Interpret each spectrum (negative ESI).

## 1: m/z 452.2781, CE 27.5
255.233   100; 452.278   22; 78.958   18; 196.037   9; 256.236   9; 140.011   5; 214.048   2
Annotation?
lysophosphatidylethanolamine; LPE 16:0; C21H44NO7P; [M-H]-. Branching and the place of the chain on the backbone are not determined.
Peaks: 196.037 = C5H11NO5P- | 255.233 = C16H31O2- | 452.278 = C21H43NO7P- (precursor)

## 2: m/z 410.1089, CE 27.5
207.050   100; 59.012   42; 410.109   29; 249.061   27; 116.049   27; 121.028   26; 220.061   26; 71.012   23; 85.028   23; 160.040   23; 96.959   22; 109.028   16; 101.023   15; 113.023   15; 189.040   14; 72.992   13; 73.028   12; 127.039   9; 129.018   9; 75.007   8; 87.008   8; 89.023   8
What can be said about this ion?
No annotation.

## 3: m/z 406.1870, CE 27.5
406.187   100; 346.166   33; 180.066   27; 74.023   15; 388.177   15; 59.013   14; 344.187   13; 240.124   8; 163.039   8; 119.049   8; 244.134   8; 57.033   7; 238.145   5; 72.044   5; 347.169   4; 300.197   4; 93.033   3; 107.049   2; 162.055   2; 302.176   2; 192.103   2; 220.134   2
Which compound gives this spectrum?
Composition C21H28NO7-; not identified further.
Peaks: 162.055 = C9H8NO2- | 180.066 = C9H10NO3- | 192.103 = C11H14NO2- | 220.134 = C13H18NO2- | 238.145 = C13H20NO3- | 240.124 = C12H18NO4- | 244.134 = C15H18NO2- | 300.197 = C19H26NO2- | 302.176 = C18H24NO3- | 344.187 = C20H26NO4- | 346.166 = C19H24NO5- | 388.177 = C21H26NO6- | 406.187 = C21H28NO7- (precursor)

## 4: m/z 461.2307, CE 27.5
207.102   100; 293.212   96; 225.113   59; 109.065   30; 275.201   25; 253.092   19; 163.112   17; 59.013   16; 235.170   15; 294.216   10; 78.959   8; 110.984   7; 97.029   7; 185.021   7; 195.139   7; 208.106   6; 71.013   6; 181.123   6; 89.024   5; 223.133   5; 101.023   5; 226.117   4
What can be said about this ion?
Ion C22H38O8P-, likely [M-H]- of C22H39O8P; structure open. Likely class: Glycerophospholipids.
Peaks: 59.013 = C2H3O2- | 71.013 = C3H3O2- | 78.959 = O3P- | 89.024 = C3H5O3- | 97.029 = C5H5O2- | 181.123 = C11H17O2- | 185.021 = C4H10O6P- | 195.139 = C12H19O2- | 207.102 = C12H15O3- | 223.133 = C13H19O3- | 225.113 = C12H17O4- | 235.170 = C15H23O2- | 275.201 = C18H27O2- | 293.212 = C18H29O3-
Structure candidates for C22H39O8P [M-H]-, most likely first: CCC=CCC1OC1CC=CCCCCCCCC(=O)OCC(O)COP(=O)(O)OC (in silico): 6% | CCC=CCC(O)C=CC=CCCCCCCCC(=O)OCC(O)COP(=O)(O)OC (in silico): 4% | CCC=CCC(O)C=CC=CCCCCCCCC(=O)OC(CO)COP(=O)(O)OC (in silico): 3% | something else: 87%

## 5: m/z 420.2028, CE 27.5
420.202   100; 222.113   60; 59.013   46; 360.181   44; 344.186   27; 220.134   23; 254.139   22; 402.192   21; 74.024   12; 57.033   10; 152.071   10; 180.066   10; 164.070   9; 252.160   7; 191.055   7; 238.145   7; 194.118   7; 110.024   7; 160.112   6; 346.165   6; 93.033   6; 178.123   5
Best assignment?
Composition C22H30NO7-; not identified further.
Peaks: 178.123 = C11H16NO- | 194.118 = C11H16NO2- | 220.134 = C13H18NO2- | 222.113 = C12H16NO3- | 238.145 = C13H20NO3- | 252.160 = C14H22NO3- | 254.139 = C13H20NO4- | 344.186 = C20H26NO4- | 360.181 = C20H26NO5- | 402.192 = C22H28NO6- | 420.202 = C22H30NO7- (precursor)

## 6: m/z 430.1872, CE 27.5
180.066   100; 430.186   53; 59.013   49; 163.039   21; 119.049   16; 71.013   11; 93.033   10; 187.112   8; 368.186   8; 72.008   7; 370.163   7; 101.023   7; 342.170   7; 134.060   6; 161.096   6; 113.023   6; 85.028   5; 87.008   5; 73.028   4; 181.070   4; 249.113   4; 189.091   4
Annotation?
Ion C23H28NO7-, likely [M-H]- of C23H29NO7; structure open. Likely class: Carboxylic acids and derivatives.
Peaks: 163.039 = C9H7O3- | 180.066 = C9H10NO3- | 187.112 = C13H15O- | 249.113 = C14H17O4- | 368.186 = C22H26NO4- | 430.186 = C23H28NO7- (precursor)

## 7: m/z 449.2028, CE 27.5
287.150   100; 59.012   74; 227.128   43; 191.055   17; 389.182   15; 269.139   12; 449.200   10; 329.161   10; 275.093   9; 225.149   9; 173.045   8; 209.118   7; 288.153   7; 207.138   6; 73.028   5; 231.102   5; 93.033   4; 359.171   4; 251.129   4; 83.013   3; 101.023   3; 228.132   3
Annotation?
Composition C20H33O11-; not identified further.
Peaks: 173.045 = C7H9O5- | 191.055 = C7H11O6- | 207.138 = C13H19O2- | 209.118 = C12H17O3- | 225.149 = C13H21O3- | 227.128 = C12H19O4- | 231.102 = C14H15O3- | 269.139 = C14H21O5- | 287.150 = C14H23O6- | 329.161 = C16H25O7- | 359.171 = C17H27O8- | 389.182 = C18H29O9- | 449.200 = C20H33O11- (precursor)

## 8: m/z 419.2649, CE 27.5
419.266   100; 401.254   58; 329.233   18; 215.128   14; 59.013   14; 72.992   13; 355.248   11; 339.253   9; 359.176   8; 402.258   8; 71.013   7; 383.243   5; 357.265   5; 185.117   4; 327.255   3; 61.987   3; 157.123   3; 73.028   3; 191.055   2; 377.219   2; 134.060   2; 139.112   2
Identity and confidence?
Ion C21H39O8-, likely [M-H]- of C21H40O8; structure open.
Peaks: 215.128 = C11H19O4- | 327.255 = C19H35O4- | 329.233 = C18H33O5- | 357.265 = C20H37O5- | 377.219 = C18H33O8- | 383.243 = C21H35O6- | 401.254 = C21H37O7- | 419.266 = C21H39O8- (precursor)

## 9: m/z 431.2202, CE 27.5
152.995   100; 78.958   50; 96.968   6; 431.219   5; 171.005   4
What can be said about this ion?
Not annotated.

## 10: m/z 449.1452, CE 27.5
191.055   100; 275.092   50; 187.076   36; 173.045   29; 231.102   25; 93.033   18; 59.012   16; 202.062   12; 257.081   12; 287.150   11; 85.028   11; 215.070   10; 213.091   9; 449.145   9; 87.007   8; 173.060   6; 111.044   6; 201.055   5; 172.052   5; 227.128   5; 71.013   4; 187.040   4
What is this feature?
Composition C22H25O10-; not identified further. Likely class: Organooxygen compounds.
Peaks: 173.045 = C7H9O5- | 187.076 = C12H11O2- | 191.055 = C7H11O6- | 201.055 = C12H9O3- | 227.128 = C12H19O4- | 231.102 = C14H15O3- | 257.081 = C15H13O4- | 275.092 = C15H15O5- | 449.145 = C22H25O10- (precursor)

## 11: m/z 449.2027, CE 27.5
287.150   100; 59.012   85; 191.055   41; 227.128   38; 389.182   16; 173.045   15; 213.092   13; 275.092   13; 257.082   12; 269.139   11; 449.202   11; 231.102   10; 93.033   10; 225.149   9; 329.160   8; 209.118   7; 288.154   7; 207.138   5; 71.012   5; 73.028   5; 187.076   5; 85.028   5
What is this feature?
Composition C20H33O11-; not identified further.
Peaks: 187.076 = C12H11O2- | 207.138 = C13H19O2- | 209.118 = C12H17O3- | 213.092 = C14H13O2- | 225.149 = C13H21O3- | 227.128 = C12H19O4- | 231.102 = C14H15O3- | 269.139 = C14H21O5- | 287.150 = C14H23O6- | 329.160 = C16H25O7- | 389.182 = C18H29O9- | 449.202 = C20H33O11- (precursor)

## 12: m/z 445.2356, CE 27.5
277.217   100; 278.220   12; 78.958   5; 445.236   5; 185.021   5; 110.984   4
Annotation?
Ion C22H38O7P-, likely [M-H]- of C22H39O7P; structure open. Likely class: Glycerophospholipids.
Peaks: 277.217 = C18H29O2- | 445.236 = C22H38O7P- (precursor)
Structure candidates for C22H39O7P [M-H]-, most likely first: CCC=CCC=CCC=CCCCCCCCC(=O)OCC(O)COP(=O)(O)OC (in silico): 13% | CCC=CCC=CCC=CCCCCCCCC(=O)OC(CO)COP(=O)(O)OC (in silico): 4% | something else: 83%

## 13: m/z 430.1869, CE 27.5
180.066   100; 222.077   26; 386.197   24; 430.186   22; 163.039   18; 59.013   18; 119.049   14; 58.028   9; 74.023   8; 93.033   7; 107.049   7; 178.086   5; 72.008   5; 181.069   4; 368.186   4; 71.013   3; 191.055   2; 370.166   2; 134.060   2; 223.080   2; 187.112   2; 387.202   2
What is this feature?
Ion C23H28NO7-, likely [M-H]- of C23H29NO7; structure open.
Peaks: 180.066 = C9H10NO3- | 222.077 = C11H12NO4- | 386.197 = C22H28NO5- | 430.186 = C23H28NO7- (precursor)

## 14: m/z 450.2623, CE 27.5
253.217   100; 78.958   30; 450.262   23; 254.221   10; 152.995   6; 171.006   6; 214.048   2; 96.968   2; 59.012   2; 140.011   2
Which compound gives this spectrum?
Lipid: LPE 16:1 (C21H42NO7P, [M-H]-).
Peaks: 152.995 = C3H6O5P- | 171.006 = C3H8O6P- | 253.217 = C16H29O2- | 450.262 = C21H41NO7P- (precursor)

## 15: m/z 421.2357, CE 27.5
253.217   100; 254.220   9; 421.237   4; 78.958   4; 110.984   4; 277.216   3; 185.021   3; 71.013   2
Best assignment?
Ion C20H38O7P-, likely [M-H]- of C20H39O7P; structure open.
Peaks: 253.217 = C16H29O2- | 421.237 = C20H38O7P- (precursor)
Structure candidates for C20H39O7P [M-H]-, most likely first: CCCCCCC=CCCCCCCCC(=O)OCC(O)COP(=O)(O)OC (in silico): 17% | CCCCCCC=CCCCCCCCC(=O)OC(CO)COP(=O)(O)OC (in silico): 4% | something else: 79%

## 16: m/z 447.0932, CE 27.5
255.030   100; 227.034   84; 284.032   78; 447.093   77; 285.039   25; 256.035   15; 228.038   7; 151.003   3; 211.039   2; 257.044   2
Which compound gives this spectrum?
[M-H]-, C21H20O11, c1cc(O)ccc1-c1oc2cc(O)cc(O)c2c(=O)c1OC1OC(CO)C(O)C(O)C1O, Kaempferol-3-O-glucoside [level 2] No standard was run, so an isomer is possible.
Peaks: 227.034 = C13H7O4- | 284.032 = C15H8O6-• | 447.093 = C21H19O11- (precursor)

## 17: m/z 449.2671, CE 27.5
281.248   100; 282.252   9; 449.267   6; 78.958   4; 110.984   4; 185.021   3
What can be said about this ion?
Ion C22H42O7P-, likely [M-H]- of C22H43O7P; structure open. Likely class: Glycerophospholipids.
Peaks: 281.248 = C18H33O2- | 449.267 = C22H42O7P- (precursor)
Structure candidates for C22H43O7P [M-H]-, most likely first: CCCCCCCCC=CCCCCCCCC(=O)OCC(O)COP(=O)(O)OC: 47% | CCCCCCCCC=CCCCCCCCC(=O)OC(CO)COP(=O)(O)OC: 17% | (2-methoxy-3-phosphonooxypropyl) (Z)-octadec-9-enoate, CCCCCCCCC=CCCCCCCCC(=O)OCC(COP(=O)(O)O)OC: 4% | something else: 32%

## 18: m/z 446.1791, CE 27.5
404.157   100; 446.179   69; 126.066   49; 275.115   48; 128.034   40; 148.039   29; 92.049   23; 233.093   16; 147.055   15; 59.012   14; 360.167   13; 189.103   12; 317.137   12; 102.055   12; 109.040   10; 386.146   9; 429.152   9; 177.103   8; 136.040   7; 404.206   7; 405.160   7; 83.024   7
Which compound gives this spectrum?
Ion C19H24N7O6-, likely [M-H]- of C19H25N7O6; structure open. Likely class: Carboxylic acids and derivatives.
Peaks: 136.040 = C7H6NO2- | 147.055 = C6H5N5-• | 148.039 = C6H4N4O-• | 177.103 = C10H13N2O- | 189.103 = C11H13N2O- | 233.093 = C12H13N2O3- | 275.115 = C13H15N4O3- | 317.137 = C14H17N6O3- | 360.167 = C17H22N5O4- | 386.146 = C18H20N5O5- | 404.157 = C18H22N5O6- | 446.179 = C19H24N7O6- (precursor)
Structure candidates for C19H25N7O6 [M-H]-, most likely first: NC1=NC2NCC(CNc3ccc(C(=O)NC(CCC(=O)O)C(=O)O)cc3)NC2C(=O)N1: 37% | something else: 63%

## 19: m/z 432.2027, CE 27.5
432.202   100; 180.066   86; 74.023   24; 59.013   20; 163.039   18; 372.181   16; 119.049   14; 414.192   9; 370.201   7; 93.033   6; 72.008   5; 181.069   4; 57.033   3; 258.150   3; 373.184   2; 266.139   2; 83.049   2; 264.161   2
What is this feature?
Composition C23H30NO7-; not identified further. Likely class: Carboxylic acids and derivatives.
Peaks: 180.066 = C9H10NO3- | 372.181 = C21H26NO5- | 414.192 = C23H28NO6- | 432.202 = C23H30NO7- (precursor)

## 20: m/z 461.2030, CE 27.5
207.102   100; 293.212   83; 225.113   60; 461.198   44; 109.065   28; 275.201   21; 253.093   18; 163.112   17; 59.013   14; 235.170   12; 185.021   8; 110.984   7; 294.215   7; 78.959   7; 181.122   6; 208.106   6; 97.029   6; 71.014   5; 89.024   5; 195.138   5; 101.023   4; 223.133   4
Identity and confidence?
Ion C21H33O11-, likely [M-H]- of C21H34O11; structure open.
Peaks: 59.013 = C2H3O2- | 71.014 = C3H3O2- | 89.024 = C3H5O3- | 97.029 = C5H5O2- | 207.102 = C12H15O3- | 223.133 = C13H19O3- | 225.113 = C12H17O4- | 235.170 = C15H23O2- | 253.093 = C9H17O8- | 275.201 = C18H27O2- | 293.212 = C18H29O3-

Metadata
Study organism: Vachellia farnesiana
Mass spectrometer: Q Exactive
Study: Reference metabolome of Vachellia farnesiana, several tissues, redundant spectra removed
